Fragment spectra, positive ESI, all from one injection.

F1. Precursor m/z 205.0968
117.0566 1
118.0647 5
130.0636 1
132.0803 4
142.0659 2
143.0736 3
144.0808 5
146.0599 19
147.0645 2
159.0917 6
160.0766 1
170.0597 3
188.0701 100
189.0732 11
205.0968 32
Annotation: [M+H]+ of Tryptophan (C11H12N2O2); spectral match. NC(Cc1c[nH]c2ccccc12)C(=O)O The isomer O=C(O)CNCc1c[nH]c2ccccc12 fits about as well. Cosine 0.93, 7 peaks. Retention time: 1.8 min.
Peaks: 205.0968: C11H13N2O2+ (precursor); 188.0701: C11H10NO2+ (NH3 lost); 170.0597: C11H8NO+ (H2O + NH3 lost); 159.0917: C10H11N2+ (CH2O2 lost); 146.0599: C9H8NO+ (C2H5NO lost); 144.0808: C10H10N+ (CH3NO2 lost); 132.0803: C9H10N+ (C2H3NO2 lost); 118.0647: C8H8N+ (C3H5NO2 lost)

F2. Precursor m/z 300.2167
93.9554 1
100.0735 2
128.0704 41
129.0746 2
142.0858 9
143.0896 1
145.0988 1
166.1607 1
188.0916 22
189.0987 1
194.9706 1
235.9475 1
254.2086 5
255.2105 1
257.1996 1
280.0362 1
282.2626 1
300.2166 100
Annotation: C16H30NO4+; most likely C16H29NO4 as [M+H]+. No structure assigned. Estimated probability 0.99. Retention time: 2.8 min.
Peaks: 300.2166: C16H30NO4+ (precursor); 188.0916: C8H14NO4+; 142.0858: C7H12NO2+; 128.0704: C6H10NO2+
Possible structures for C16H29NO4 [M+H]+ (probability): 4-(2-ethylhexoxy)-4-oxo-2-pyrrolidin-1-ylbutanoic acid, CCCCC(CC)COC(=O)CC(C(=O)O)N1CCCC1 22%; CCCCC(CC)COC(=O)CCN1CCCC1C(=O)O (in silico) 8%; something else 70%

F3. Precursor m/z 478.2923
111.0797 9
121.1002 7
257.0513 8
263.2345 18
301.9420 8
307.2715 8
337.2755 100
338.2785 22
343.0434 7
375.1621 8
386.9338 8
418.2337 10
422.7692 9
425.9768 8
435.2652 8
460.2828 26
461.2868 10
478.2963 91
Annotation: Level 3: LPE 18:2 | C23H44NO7P | [M+H]+. Double-bond position and branching are not determined. Retention time: 4.1 min.
Peaks: 478.2963: C23H45NO7P+ (precursor); 460.2828: C23H43NO6P+ (H2O lost); 418.2337: C20H37NO6P+ (C3H8O lost); 337.2755: C21H37O3+; 121.1002: C9H13+; 111.0797: C7H11O+

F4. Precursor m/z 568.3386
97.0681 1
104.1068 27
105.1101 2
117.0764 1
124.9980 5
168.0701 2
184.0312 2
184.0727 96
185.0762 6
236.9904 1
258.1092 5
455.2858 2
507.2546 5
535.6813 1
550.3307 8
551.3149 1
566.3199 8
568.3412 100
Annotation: lysophosphatidylcholine; LPC 22:6; C30H50NO7P; [M+H]+. The chain is known only by its carbons and double bonds. Retention time: 4.1 min.
Peaks: 568.3412: C30H51NO7P+ (precursor); 550.3307: C30H49NO6P+ (H2O lost); 258.1092: C8H21NO6P+; 184.0727: C5H15NO4P+; 104.1068: C5H14NO+

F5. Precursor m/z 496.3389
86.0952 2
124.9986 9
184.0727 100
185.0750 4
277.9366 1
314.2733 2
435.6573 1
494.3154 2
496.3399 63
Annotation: The ion is C24H51NO7P+. Class: Glycerophospholipids. Estimated probability 0.99. Retention time: 4.2 min.
Peaks: 496.3399: C24H51NO7P+ (precursor); 184.0727: C5H15NO4P+; 124.9986: C2H6O4P+

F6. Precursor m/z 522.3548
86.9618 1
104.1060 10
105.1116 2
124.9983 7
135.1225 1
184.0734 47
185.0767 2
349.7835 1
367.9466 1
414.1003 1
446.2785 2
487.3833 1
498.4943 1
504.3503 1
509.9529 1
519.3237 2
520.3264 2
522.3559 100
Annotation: lysophosphatidylcholine; LPC 18:1; C26H52NO7P; [M+H]+. The chain is known only by its carbons and double bonds. Retention time: 4.7 min.
Peaks: 522.3559: C26H53NO7P+ (precursor); 184.0734: C5H15NO4P+; 104.1060: C5H14NO+

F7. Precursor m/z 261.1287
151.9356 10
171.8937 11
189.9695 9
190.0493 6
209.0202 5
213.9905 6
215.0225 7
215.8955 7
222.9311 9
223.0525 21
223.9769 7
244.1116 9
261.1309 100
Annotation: No annotation. Retention time: 4.9 min.

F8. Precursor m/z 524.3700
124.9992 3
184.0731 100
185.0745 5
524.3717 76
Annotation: The ion is C26H55NO7P+. Estimated probability 1.00. Retention time: 5.2 min.
Peaks: 524.3717: C26H55NO7P+ (precursor); 184.0731: C5H15NO4P+

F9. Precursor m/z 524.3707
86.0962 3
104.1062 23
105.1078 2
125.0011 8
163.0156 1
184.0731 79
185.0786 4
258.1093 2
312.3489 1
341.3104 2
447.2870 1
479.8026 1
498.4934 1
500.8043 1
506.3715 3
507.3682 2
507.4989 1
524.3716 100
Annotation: lysophosphatidylcholine; LPC 18:0; C26H54NO7P; [M+H]+. The spectrum gives chain length, not branching or attachment site. Retention time: 5.5 min.
Peaks: 524.3716: C26H55NO7P+ (precursor); 184.0731: C5H15NO4P+; 125.0011: C2H6O4P+; 104.1062: C5H14NO+

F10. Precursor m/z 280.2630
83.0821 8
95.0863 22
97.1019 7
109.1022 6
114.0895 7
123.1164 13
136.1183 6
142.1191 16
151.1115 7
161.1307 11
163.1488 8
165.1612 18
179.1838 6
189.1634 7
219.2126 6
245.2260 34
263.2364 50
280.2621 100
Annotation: The ion is C18H34NO+. Estimated probability 0.93. Retention time: 6.1 min.
Peaks: 280.2621: C18H34NO+ (precursor); 263.2364: C18H31O+ (NH3 lost); 245.2260: C18H29+ (H2O + NH3 lost); 219.2126: C16H27+ (C2H7NO lost); 163.1488: C12H19+; 151.1115: C10H15O+; 123.1164: C9H15+; 109.1022: C8H13+; 97.1019: C7H13+; 95.0863: C7H11+

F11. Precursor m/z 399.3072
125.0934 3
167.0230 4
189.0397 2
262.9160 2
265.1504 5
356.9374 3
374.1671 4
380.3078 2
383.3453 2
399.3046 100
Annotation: No confident match or formula. Retention time: 6.2 min.

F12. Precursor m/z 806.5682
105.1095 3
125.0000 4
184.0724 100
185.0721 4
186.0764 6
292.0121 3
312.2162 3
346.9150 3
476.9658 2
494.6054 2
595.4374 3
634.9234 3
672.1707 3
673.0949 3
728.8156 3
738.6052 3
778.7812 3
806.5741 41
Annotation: Fragments are those of a phosphatidylcholine. Mass fits PC 38:6, C46H80NO8P, as [M+H]+. Sum composition; the individual chains are not resolved. Retention time: 6.4 min.
Peaks: 806.5741: C46H81NO8P+ (precursor); 184.0724: C5H15NO4P+

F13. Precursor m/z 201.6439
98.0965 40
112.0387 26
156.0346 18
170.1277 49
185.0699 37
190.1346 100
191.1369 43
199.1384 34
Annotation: Unknown. Retention time: 6.9 min.

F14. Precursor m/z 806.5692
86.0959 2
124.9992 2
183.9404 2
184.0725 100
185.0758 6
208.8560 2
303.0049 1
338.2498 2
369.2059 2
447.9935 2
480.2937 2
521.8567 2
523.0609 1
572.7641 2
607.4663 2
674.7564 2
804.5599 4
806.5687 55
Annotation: [M+H]+ of PC 38:6, C46H80NO8P (rule-based lipid annotation). Retention time: 7.0 min.
Peaks: 806.5687: C46H81NO8P+ (precursor); 184.0725: C5H15NO4P+

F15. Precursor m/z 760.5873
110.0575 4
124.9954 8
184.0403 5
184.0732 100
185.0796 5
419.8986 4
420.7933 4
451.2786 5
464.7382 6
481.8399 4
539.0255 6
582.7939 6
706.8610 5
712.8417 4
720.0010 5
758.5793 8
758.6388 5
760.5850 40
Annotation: Fragments are those of a phosphatidylcholine. Mass fits PC 34:1, C42H82NO8P, as [M+H]+. Retention time: 8.1 min.
Peaks: 760.5850: C42H83NO8P+ (precursor); 451.2786: C22H44O7P+; 184.0732: C5H15NO4P+; 184.0403: C11H6NO2+

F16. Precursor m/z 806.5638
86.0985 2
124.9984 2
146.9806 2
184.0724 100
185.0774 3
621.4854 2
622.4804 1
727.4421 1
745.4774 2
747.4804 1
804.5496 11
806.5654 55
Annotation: C46H81NO8P+; most likely C46H80NO8P as [M+H]+. No structure assigned. Class: Glycerophospholipids. Estimated probability 0.94. Retention time: 8.2 min.
Peaks: 806.5654: C46H81NO8P+ (precursor); 184.0724: C5H15NO4P+

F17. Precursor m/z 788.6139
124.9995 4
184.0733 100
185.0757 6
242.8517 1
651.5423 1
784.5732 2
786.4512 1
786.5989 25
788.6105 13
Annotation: Lipid: PC 36:1 (C44H86NO8P, [M+H]+). Sum composition; the individual chains are not resolved. Retention time: 8.9 min.
Peaks: 788.6105: C44H87NO8P+ (precursor); 184.0733: C5H15NO4P+; 124.9995: C2H6O4P+

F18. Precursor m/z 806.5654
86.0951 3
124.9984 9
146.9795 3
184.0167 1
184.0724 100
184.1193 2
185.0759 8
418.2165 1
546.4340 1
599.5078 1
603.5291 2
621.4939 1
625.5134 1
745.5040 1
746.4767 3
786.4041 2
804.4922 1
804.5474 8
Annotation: C46H81NO8P+; most likely C46H80NO8P as [M+H]+. No structure assigned. Class: Glycerophospholipids. Estimated probability 0.92. Retention time: 9.1 min.
Peaks: 184.0724: C5H15NO4P+

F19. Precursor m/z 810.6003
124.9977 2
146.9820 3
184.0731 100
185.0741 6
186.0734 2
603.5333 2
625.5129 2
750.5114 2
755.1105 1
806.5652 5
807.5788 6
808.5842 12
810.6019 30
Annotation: C46H85NO8P+; most likely C46H84NO8P as [M+H]+. No structure assigned. Class: Glycerophospholipids. Estimated probability 0.98. Retention time: 9.2 min.
Peaks: 810.6019: C46H85NO8P+ (precursor); 184.0731: C5H15NO4P+

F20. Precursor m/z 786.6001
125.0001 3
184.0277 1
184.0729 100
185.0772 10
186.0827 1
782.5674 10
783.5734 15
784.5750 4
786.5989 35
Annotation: PC 36:2, C44H84NO8P, [M+H]+; phosphatidylcholine by its class-specific fragments. Only the total of carbons and double bonds is known. Retention time: 9.2 min.
Peaks: 786.5989: C44H85NO8P+ (precursor); 184.0729: C5H15NO4P+

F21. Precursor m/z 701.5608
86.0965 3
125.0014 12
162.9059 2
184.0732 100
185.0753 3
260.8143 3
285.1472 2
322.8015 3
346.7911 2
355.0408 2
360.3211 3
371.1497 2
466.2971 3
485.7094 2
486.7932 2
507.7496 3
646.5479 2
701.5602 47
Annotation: sphingomyelin; SM 34:2;O2; C39H77N2O6P; [M+H]+. Sum composition; the individual chains are not resolved. Retention time: 9.4 min.
Peaks: 701.5602: C39H78N2O6P+ (precursor); 184.0732: C5H15NO4P+

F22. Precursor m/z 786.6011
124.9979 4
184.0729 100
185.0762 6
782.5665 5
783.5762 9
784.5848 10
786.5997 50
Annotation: phosphatidylcholine; PC 36:2; C44H84NO8P; [M+H]+. Only the total of carbons and double bonds is known. Retention time: 9.7 min.
Peaks: 786.5997: C44H85NO8P+ (precursor); 184.0729: C5H15NO4P+

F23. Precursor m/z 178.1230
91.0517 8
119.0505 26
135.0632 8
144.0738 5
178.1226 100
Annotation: The ion is C11H16NO+. Estimated probability 0.98. Retention time: 9.7 min.
Peaks: 178.1226: C11H16NO+ (precursor); 119.0505: C8H7O+ (C3H9N lost)

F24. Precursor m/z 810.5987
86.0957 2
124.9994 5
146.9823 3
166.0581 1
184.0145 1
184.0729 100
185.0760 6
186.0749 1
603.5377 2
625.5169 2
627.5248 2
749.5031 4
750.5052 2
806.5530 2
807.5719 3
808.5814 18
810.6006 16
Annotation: C46H85NO8P+; most likely C46H84NO8P as [M+H]+. No structure assigned. Estimated probability 0.94. Retention time: 9.7 min.
Peaks: 810.6006: C46H85NO8P+ (precursor); 184.0729: C5H15NO4P+; 124.9994: C2H6O4P+

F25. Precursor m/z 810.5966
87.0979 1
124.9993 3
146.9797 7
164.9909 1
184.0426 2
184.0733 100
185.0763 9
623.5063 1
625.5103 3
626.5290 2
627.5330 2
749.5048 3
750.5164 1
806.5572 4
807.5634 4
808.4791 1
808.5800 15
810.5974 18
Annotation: C46H85NO8P+; most likely C46H84NO8P as [M+H]+. No structure assigned. Estimated probability 0.94. Retention time: 10.3 min.
Peaks: 810.5974: C46H85NO8P+ (precursor); 184.0733: C5H15NO4P+

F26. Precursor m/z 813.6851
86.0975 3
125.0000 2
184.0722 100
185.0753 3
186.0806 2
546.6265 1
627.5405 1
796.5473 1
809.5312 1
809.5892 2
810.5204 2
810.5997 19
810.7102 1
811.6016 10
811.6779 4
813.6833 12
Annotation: Level 3: SM 42:2;O2 | C47H93N2O6P | [M+H]+. Sum composition; the individual chains are not resolved. Retention time: 10.5 min.
Peaks: 813.6833: C47H94N2O6P+ (precursor); 184.0722: C5H15NO4P+

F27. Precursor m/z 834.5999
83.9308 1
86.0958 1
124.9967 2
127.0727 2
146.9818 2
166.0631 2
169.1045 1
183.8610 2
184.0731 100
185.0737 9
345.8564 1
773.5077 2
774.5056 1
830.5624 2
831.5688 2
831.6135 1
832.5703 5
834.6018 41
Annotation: Level 3: PC 40:6 | C48H84NO8P | [M+H]+. Retention time: 10.7 min.
Peaks: 834.6018: C48H85NO8P+ (precursor); 184.0731: C5H15NO4P+

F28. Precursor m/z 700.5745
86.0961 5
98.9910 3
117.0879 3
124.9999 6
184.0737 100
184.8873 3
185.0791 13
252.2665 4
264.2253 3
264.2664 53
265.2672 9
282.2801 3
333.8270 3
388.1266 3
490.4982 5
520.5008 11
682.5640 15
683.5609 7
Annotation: Lipid: HexCer 18:1;O2/16:0 (C40H77NO8, [M+H]+). Double-bond positions are not determined. Retention time: 10.8 min.
Peaks: 682.5640: C40H76NO7+ (H2O lost); 490.4982: C33H64NO+; 264.2664: C18H34N+; 252.2665: C17H34N+

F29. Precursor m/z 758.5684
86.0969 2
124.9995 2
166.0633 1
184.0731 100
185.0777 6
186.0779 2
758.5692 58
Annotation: Lipid: PC 34:2 (C42H80NO8P, [M+H]+). Sum composition; the individual chains are not resolved. Retention time: 10.9 min.
Peaks: 758.5692: C42H81NO8P+ (precursor); 184.0731: C5H15NO4P+

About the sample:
Organism or sample type: Mus musculus
Instrument: Bruker impact HD (Q-TOF)
Preparation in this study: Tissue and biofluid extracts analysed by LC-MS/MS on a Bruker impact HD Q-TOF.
Time: embryonic day 17.5
Title: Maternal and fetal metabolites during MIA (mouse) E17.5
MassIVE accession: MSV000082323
